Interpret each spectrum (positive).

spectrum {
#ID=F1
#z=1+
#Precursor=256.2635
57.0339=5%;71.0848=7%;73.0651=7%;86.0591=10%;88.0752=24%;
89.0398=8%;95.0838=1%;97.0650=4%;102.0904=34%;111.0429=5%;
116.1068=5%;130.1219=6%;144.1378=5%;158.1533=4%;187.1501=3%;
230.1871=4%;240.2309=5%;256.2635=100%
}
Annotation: C16H34NO+; most likely C16H33NO as [M+H]+. No structure assigned. Estimated probability 0.82. RT = 5.9 min.
Peak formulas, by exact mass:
- 57.0339 C3H5O+ (C13H29N lost)
- 71.0848 C5H11+ (C11H23NO lost)
- 73.0651 C4H9O+ (C12H25N lost)
- 86.0591 C4H8NO+ (C12H26 lost)
- 88.0752 C4H10NO+ (C12H24 lost)
- 97.0650 C6H9O+ (C10H25N lost)
- 102.0904 C5H12NO+ (C11H22 lost)
- 116.1068 C6H14NO+ (C10H20 lost)
- 130.1219 C7H16NO+ (C9H18 lost)
- 144.1378 C8H18NO+ (C8H16 lost)
- 158.1533 C9H20NO+ (C7H14 lost)
- 240.2309 C15H30NO+ (CH4 lost)
- 256.2635 precursor

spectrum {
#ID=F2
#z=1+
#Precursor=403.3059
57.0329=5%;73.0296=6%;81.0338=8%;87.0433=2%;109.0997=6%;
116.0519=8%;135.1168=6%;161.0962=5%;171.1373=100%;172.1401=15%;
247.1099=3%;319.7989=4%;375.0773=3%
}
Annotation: Ion formula C22H43O6+; adduct and structure open. Estimated probability 0.98. RT = 6.9 min.
Candidates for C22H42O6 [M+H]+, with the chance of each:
- Triethylene glycol bis(2-ethylhexanoate), CCCCC(CC)C(=O)OCCOCCOCCOC(=O)C(CC)CCCC 30%
- 2-[2-[2-(2-ethylhexanoyloxy)ethoxy]ethoxy]ethyl octanoate, CCCCCCCC(=O)OCCOCCOCCOC(=O)C(CC)CCCC 14%
- other 56%
Peak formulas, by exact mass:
- 57.0329 C3H5O+
- 81.0338 C5H5O+
- 135.1168 C10H15+
- 161.0962 C11H13O+
- 171.1373 C10H19O2+

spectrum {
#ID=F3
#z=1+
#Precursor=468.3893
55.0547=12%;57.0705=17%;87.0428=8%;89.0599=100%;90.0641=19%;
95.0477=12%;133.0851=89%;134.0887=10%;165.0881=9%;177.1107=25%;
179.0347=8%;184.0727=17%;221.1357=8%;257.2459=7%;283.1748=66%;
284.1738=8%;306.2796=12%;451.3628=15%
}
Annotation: C24H54NO7+; most likely C24H50O7 as [M+NH4]+. No structure assigned. Estimated probability 0.91. RT = 4.5 min.
Candidates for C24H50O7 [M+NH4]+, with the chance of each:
- Hexaethylene glycol monododecyl ether, CCCCCCCCCCCCOCCOCCOCCOCCOCCOCCO 9%
- CCCCCCCCCCC(C)OCCOCCOCCOCCOCCOCCO (in silico) 5%
- CC(C)CC(C)CC(CC(C)C)OCCOCCOCCOCCOCCOCCO 4%
- other 82%
Peak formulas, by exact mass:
- 55.0547 C4H7+
- 57.0705 C4H9+
- 257.2459 C16H33O2+
- 283.1748 C12H27O7+ (C12H27N lost)
- 451.3628 C24H51O7+ (NH3 lost)

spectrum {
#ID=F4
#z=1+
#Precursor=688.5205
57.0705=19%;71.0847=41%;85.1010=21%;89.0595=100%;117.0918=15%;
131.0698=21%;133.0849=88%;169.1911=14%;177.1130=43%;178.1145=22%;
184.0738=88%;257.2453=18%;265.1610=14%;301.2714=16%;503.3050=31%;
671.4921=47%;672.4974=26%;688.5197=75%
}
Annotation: Best formula C34H70O12 as [M+NH4]+; not identified further. RT = 4.5 min.
Peak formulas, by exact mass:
- 57.0705 C4H9+
- 71.0847 C5H11+
- 85.1010 C6H13+
- 89.0595 C4H9O2+
- 117.0918 C6H13O2+
- 131.0698 C6H11O3+
- 133.0849 C6H13O3+
- 177.1130 C8H17O4+
- 184.0738 C9H12O4+•
- 503.3050 C22H47O12+ (C12H27N lost)
- 671.4921 C34H71O12+ (NH3 lost)
- 688.5197 precursor

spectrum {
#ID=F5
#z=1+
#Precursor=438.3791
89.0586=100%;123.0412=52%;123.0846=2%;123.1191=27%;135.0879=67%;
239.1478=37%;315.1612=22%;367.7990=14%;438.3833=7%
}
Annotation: No annotation. RT = 11.1 min

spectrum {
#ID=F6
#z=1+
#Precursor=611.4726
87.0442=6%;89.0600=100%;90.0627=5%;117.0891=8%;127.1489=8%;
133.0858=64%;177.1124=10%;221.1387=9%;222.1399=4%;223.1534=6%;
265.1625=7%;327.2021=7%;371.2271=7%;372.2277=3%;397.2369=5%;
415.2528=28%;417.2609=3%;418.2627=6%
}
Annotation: C32H67O10+; most likely C32H66O10 as [M+H]+. No structure assigned. Estimated probability 0.91. RT = 6.0 min.
Candidates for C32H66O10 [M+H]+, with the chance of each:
- CCCCCCCCCCCCCCOCCOCCOCCOCCOCCOCCOCCOCCOCCO 28%
- other 72%
Peak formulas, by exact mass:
- 87.0442 C4H7O2+
- 89.0600 C4H9O2+
- 127.1489 C9H19+
- 133.0858 C6H13O3+
- 177.1124 C8H17O4+
- 221.1387 C10H21O5+
- 223.1534 C10H23O5+
- 327.2021 C14H31O8+
- 371.2271 C16H35O9+
- 415.2528 C18H39O10+ (C14H28 lost)

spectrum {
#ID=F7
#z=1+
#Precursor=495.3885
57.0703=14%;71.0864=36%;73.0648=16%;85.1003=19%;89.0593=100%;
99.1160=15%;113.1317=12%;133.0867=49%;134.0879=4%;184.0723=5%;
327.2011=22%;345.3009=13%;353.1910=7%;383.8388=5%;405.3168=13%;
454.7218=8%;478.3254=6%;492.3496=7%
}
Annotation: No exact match. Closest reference: Laureth-5, CCCCCCCCCCCCOCCOCCOCCOCCOCCO ([M+H]+ 407.3367), shifted by +88.0524 (+C4H8O2). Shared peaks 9, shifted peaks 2. Formula C26H54O8, [M+H]+. The link is tentative. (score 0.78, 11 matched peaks). RT = 4.7 min.
Peak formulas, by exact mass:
- 57.0703 C4H9+
- 71.0864 C5H11+
- 73.0648 C4H9O+
- 85.1003 C6H13+
- 89.0593 C4H9O2+
- 99.1160 C7H15+
- 113.1317 C8H17+
- 133.0867 C6H13O3+
- 327.2011 C14H31O8+ (C12H24 lost)

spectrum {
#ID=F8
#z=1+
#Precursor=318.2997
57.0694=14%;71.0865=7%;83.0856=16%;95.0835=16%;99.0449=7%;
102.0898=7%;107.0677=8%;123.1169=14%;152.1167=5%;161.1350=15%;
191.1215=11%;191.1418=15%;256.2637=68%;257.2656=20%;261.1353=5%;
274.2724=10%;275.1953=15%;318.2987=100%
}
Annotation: Ion formula C18H40NO3+; adduct and structure open. Estimated probability 0.91. RT = 8.1 min.
Candidates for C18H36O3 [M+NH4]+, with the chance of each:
- 2-hydroxyoctadecanoate, CCCCCCCCCCCCCCCCC(O)C(=O)O 17%
- other 83%
Peak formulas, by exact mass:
- 57.0694 C4H9+
- 83.0856 C6H11+
- 99.0449 C5H7O2+
- 123.1169 C9H15+ (C9H25NO3 lost)
- 256.2637 C16H34NO+ (C2H6O2 lost)
- 274.2724 C16H36NO2+ (C2H4O lost)
- 318.2987 precursor

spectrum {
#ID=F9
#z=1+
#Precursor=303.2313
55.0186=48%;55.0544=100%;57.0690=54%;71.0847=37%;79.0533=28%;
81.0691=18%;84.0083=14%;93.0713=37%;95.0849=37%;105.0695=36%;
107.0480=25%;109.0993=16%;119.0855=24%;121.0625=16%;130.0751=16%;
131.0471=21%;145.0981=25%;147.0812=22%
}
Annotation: Ion formula C20H31O2+; adduct and structure open. Estimated probability 0.99. RT = 7.4 min.
Peak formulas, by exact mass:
- 55.0186 C3H3O+
- 55.0544 C4H7+
- 57.0690 C4H9+
- 71.0847 C5H11+
- 79.0533 C6H7+
- 81.0691 C6H9+
- 95.0849 C7H11+
- 105.0695 C8H9+ (C12H22O2 lost)
- 119.0855 C9H11+ (C11H20O2 lost)
- 147.0812 C10H11O+ (C10H20O lost)

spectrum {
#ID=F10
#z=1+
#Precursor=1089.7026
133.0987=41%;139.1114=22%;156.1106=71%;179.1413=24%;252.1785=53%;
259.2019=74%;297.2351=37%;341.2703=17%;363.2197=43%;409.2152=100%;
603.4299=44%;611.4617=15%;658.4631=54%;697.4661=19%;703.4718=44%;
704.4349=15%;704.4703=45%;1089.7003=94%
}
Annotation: No confident match or formula. RT = 11.2 min

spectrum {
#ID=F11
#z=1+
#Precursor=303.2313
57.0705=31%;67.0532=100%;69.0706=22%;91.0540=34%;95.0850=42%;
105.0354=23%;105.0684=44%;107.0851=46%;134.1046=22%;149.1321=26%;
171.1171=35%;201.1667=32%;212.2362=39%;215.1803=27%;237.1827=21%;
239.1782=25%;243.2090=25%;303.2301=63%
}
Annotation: Ion formula C20H31O2+; adduct and structure open. Estimated probability 0.99. RT = 6.0 min.
Peak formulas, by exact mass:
- 57.0705 C4H9+
- 67.0532 C5H7+
- 69.0706 C5H9+
- 91.0540 C7H7+
- 95.0850 C7H11+
- 107.0851 C8H11+ (C12H20O2 lost)
- 149.1321 C11H17+ (C9H14O2 lost)
- 171.1171 C13H15+ (C7H16O2 lost)
- 215.1803 C16H23+ (C4H8O2 lost)
- 239.1782 C18H23+ (C2H8O2 lost)
- 303.2301 precursor

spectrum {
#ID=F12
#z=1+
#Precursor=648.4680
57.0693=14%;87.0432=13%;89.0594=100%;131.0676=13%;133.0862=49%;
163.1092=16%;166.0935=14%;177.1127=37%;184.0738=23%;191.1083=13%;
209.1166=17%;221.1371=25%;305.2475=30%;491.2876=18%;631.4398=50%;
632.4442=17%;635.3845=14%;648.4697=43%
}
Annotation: C34H66NO10+; most likely C34H62O10 as [M+NH4]+. No structure assigned. Estimated probability 0.74. RT = 5.0 min.
Candidates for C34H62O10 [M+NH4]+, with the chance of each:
- CCCCCCCCCc1ccc(OCCOCCCOCCOCCOCCOCCOCCOCCOCCO)cc1 (in silico) 11%
- CCCCCCCCCCOCCOCCOCCOCCOCCOCCOCCOCCOCCOc1ccccc1 6%
- other 83%
Peak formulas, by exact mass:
- 57.0693 C4H9+
- 87.0432 C4H7O2+
- 184.0738 C9H12O4+•
- 209.1166 C12H17O3+
- 305.2475 C20H33O2+
- 491.2876 C24H43O10+ (C10H23N lost)
- 631.4398 C34H63O10+ (NH3 lost)
- 648.4697 precursor

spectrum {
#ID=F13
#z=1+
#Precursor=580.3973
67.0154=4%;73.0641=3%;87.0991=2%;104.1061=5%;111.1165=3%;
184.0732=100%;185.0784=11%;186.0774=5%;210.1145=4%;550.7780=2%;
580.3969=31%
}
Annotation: Ion formula C29H59NO8P+; adduct and structure open. Estimated probability 1.00. RT = 4.1 min.
Peak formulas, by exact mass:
- 104.1061 C5H14NO+
- 184.0732 C5H15NO4P+
- 580.3969 precursor

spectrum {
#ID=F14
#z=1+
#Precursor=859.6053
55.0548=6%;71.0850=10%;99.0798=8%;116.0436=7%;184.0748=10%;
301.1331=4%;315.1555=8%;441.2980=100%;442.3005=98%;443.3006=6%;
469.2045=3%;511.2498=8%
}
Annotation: Ion formula C52H84NaO8+; adduct and structure open. Class: Benzene and substituted derivatives. Estimated probability 0.99. RT = 9.6 min.
Peak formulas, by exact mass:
- 55.0548 C4H7+
- 71.0850 C5H11+
- 99.0798 C6H11O+
- 315.1555 C17H24NaO4+

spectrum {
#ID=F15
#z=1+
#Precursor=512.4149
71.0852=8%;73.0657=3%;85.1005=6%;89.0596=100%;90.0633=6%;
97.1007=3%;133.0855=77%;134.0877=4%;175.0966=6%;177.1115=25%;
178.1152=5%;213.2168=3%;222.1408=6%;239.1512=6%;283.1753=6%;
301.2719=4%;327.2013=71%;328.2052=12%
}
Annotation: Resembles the [M+NH4]+ spectrum of Polidocanol (CCCCCCCCCCCCOCCOCCOCCOCCOCCOCCOCCOCCOCCO, m/z 600.4681); the precursor differs by -C4H8O2. (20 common, 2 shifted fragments) Likely C26H54O8, observed as [M+NH4]+. The link is tentative. RT = 4.4 min.
Peak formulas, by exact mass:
- 71.0852 C5H11+
- 73.0657 C4H9O+
- 85.1005 C6H13+
- 89.0596 C4H9O2+
- 97.1007 C7H13+
- 133.0855 C6H13O3+
- 175.0966 C8H15O4+
- 177.1115 C8H17O4+
- 283.1753 C12H27O7+
- 327.2013 C14H31O8+ (C12H27N lost)

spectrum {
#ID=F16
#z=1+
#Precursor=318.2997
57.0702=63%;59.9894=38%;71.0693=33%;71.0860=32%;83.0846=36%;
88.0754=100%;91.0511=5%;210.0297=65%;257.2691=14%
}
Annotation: Ion formula C18H40NO3+; adduct and structure open. Estimated probability 0.96. RT = 11.4 min.
Candidates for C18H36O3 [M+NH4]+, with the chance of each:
- 10(S)-Hydroxyoctadecanoic acid, CCCCCCCCC(O)CCCCCCCCC(=O)O 25%
- 2-hydroxyoctadecanoate, CCCCCCCCCCCCCCCCC(O)C(=O)O 7%
- Hydroxystearate, CCCCCCCCCCCCCCCCCC(=O)OO 6%
- other 62%
Peak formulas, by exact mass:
- 57.0702 C4H9+
- 71.0860 C5H11+
- 83.0846 C6H11+
- 88.0754 C4H10NO+

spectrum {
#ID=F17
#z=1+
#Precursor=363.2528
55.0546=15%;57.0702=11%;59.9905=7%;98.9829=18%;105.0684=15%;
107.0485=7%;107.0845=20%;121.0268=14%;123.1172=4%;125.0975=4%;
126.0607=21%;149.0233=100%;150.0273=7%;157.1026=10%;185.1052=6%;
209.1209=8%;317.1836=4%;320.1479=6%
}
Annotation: Diheptyl phthalate, CCCCCCCOC(=O)c1ccccc1C(=O)OCCCCCCC or a close isomer (C22H34O4, [M+H]+). Class: Benzene and substituted derivatives. Estimated probability 0.95. RT = 8.0 min.
Candidates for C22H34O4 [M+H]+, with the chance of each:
- Diheptyl phthalate, CCCCCCCOC(=O)c1ccccc1C(=O)OCCCCCCC 16%
- Diisoheptyl phthalate, CC(C)CCCCOC(=O)c1ccccc1C(=O)OCCCCC(C)C 6%
- 2-tetradecoxycarbonylbenzoic acid, CCCCCCCCCCCCCCOC(=O)c1ccccc1C(=O)O 5%
- 2-O-nonyl 1-O-pentyl benzene-1,2-dicarboxylate, CCCCCCCCCOC(=O)c1ccccc1C(=O)OCCCCC 4%
- 2-O-(9-methyldecyl) 1-O-propyl benzene-1,2-dicarboxylate, CCCOC(=O)c1ccccc1C(=O)OCCCCCCCCC(C)C 4%
- other 65%
Peak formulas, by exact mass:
- 55.0546 C4H7+
- 57.0702 C4H9+
- 107.0485 C7H7O+
- 107.0845 C8H11+
- 123.1172 C9H15+
- 149.0233 C8H5O3+

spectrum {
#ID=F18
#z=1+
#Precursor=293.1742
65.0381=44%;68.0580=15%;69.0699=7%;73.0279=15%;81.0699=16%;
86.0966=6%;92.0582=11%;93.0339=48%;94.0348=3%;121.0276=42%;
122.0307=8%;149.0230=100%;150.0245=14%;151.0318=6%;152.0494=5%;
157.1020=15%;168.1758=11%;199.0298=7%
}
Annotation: C17H25O4+; most likely C17H24O4 as [M+H]+. No structure assigned. Estimated probability 0.95. RT = 9.5 min.
Candidates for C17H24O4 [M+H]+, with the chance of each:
- monoisononyl phthalate, CC(C)CCCCCCOC(=O)c1ccccc1C(=O)O 12%
- 2-nonoxycarbonylbenzoic acid, CCCCCCCCCOC(=O)c1ccccc1C(=O)O 8%
- other 80%
Peak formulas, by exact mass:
- 65.0381 C5H5+
- 69.0699 C5H9+
- 73.0279 C3H5O2+
- 81.0699 C6H9+
- 93.0339 C6H5O+
- 121.0276 C7H5O2+ (C10H20O2 lost)
- 149.0230 C8H5O3+ (C9H20O lost)
- 157.1020 C12H13+ (C5H12O4 lost)

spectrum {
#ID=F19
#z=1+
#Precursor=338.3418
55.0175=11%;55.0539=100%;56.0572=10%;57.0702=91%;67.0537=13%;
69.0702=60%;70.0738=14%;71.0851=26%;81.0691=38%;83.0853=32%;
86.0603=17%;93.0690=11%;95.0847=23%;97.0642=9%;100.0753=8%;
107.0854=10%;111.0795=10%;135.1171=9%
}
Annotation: C22H44NO+; most likely C22H43NO as [M+H]+. No structure assigned. Estimated probability 0.94. RT = 8.8 min.
Peak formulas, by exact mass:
- 55.0175 C3H3O+
- 55.0539 C4H7+
- 57.0702 C4H9+
- 67.0537 C5H7+
- 69.0702 C5H9+
- 71.0851 C5H11+
- 81.0691 C6H9+
- 83.0853 C6H11+
- 86.0603 C4H8NO+
- 93.0690 C7H9+
- 95.0847 C7H11+
- 97.0642 C6H9O+
- 100.0753 C5H10NO+
- 107.0854 C8H11+
- 111.0795 C7H11O+
- 135.1171 C10H15+

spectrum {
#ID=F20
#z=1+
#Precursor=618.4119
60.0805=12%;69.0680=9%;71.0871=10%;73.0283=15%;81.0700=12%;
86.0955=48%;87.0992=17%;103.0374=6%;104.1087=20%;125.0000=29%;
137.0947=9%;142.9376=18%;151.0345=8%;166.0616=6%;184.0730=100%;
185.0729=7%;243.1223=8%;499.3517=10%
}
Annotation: [M+H]+ of PC 24:2, C32H60NO8P (rule-based lipid annotation). RT = 3.9 min.
Peak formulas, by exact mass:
- 60.0805 C3H10N+
- 73.0283 C3H5O2+
- 81.0700 C6H9+
- 86.0955 C5H12N+
- 125.0000 C2H6O4P+
- 184.0730 C5H15NO4P+
- 243.1223 C12H19O5+
- 499.3517 C28H52O5P+ (C4H9NO3 lost)

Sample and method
Sample origin: Tunicata
Mass spectrometer: 6545 Q-TOF LC/MS
Preparation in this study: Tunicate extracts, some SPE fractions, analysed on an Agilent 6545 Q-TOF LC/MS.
Method: Agilent 6545 Q-TOF LC/MS
Material: tunicate
Project: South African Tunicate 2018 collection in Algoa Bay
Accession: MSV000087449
